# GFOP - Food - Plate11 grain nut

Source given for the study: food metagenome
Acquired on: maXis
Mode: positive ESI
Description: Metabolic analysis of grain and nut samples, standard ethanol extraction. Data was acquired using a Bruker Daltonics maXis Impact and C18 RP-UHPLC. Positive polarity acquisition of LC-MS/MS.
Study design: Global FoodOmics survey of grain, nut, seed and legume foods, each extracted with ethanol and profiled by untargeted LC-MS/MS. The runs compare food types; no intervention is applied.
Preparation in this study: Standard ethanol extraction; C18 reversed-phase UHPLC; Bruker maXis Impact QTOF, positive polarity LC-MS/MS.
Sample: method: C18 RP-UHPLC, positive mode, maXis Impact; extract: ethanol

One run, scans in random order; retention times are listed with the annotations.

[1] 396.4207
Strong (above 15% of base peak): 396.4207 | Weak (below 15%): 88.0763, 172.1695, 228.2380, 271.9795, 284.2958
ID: Ion formula C26H54NO+; adduct and structure open. Confidence 0.95. It comes off at 652 s.
Structure candidates for C26H53NO [M+H]+, most likely first: 0.30 N-hexadecyldecanamide, CCCCCCCCCCCCCCCCNC(=O)CCCCCCCCC | 0.19 16-methyl-N-octylheptadecanamide, CCCCCCCCNC(=O)CCCCCCCCCCCCCCC(C)C | 0.13 N-octyloctadecanamide, CCCCCCCCCCCCCCCCCC(=O)NCCCCCCCC | 0.38 other

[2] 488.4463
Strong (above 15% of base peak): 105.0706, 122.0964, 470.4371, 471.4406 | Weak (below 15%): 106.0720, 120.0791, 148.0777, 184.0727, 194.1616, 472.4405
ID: Main product ions: 470.4371 C32H56NO+, 122.0964 C8H12N+, 105.0706 C8H9+. C32H58NO2+; most likely C32H57NO2 as [M+H]+. No structure assigned. Class: Fatty Acyls. Confidence 0.99. It comes off at 628 s.

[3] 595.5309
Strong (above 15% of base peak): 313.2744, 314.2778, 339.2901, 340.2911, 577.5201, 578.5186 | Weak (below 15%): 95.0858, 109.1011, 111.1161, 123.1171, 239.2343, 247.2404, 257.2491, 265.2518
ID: Best ion formula, uncertain: C37H71O5+. It comes off at 666 s.

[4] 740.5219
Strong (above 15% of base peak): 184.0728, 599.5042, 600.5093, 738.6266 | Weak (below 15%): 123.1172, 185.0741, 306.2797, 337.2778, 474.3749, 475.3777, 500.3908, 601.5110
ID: Ion formula C41H75NO8P+; adduct and structure open. Class: Glycerophospholipids. Confidence 1.00. It comes off at 756 s.

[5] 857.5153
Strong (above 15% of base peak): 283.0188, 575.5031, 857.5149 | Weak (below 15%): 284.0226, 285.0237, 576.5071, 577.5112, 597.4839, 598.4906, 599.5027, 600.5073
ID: C43H79NaO13P+; most likely C43H79O13P as [M+Na]+. No structure assigned. Class: Glycerophospholipids. Confidence 0.98. It comes off at 789 s.

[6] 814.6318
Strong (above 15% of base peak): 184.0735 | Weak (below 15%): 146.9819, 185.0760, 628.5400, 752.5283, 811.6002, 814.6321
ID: C46H89NO8P+; most likely C46H88NO8P as [M+H]+. No structure assigned. Class: Glycerophospholipids. Confidence 0.98. It comes off at 621 s.

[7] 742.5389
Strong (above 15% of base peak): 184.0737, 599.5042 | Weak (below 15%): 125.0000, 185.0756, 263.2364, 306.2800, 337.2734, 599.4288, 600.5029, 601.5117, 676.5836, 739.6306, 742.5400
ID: Ion formula C41H77NO8P+; adduct and structure open. Class: Glycerophospholipids. Confidence 0.98. It comes off at 740 s.

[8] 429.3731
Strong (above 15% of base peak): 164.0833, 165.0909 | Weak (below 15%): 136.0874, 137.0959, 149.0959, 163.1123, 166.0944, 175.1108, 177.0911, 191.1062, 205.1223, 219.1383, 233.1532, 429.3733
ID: Ion formula C29H49O2+; adduct and structure open. Class: Prenol lipids. Confidence 0.96. It comes off at 669 s.

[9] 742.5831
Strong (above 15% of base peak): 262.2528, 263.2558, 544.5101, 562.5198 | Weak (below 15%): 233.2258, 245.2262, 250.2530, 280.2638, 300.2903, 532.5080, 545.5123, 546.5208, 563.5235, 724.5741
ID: C42H80NO9+; most likely C42H79NO9 as [M+H]+. No structure assigned. Class: Sphingolipids. Confidence 1.00. It comes off at 635 s.

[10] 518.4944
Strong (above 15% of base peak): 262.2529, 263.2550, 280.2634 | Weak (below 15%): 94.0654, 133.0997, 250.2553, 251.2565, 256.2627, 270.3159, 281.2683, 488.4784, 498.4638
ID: C34H64NO2+; most likely C34H65NO3 as [M+H-H2O]+. No structure assigned. Confidence 0.97. It comes off at 663 s.

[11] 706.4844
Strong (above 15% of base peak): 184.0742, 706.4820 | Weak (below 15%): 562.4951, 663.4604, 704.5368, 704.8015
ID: Lipid: PC O-32:7 (C40H68NO7P, [M+H]+). It comes off at 740 s.

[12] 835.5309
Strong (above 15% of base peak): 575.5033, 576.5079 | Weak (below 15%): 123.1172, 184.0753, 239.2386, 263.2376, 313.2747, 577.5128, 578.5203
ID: Main product ions: 575.5033 C37H67O4+, 313.2747 C19H37O3+, 263.2376 C18H31O+. C43H80O13P+; most likely C43H79O13P as [M+H]+. No structure assigned. Class: Glycerophospholipids. Confidence 0.94. It comes off at 789 s.

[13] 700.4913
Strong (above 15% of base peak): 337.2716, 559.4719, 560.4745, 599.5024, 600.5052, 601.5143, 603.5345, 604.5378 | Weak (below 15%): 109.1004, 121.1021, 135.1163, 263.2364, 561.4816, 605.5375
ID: Level 4: C38H71NO8P+. It comes off at 624 s.
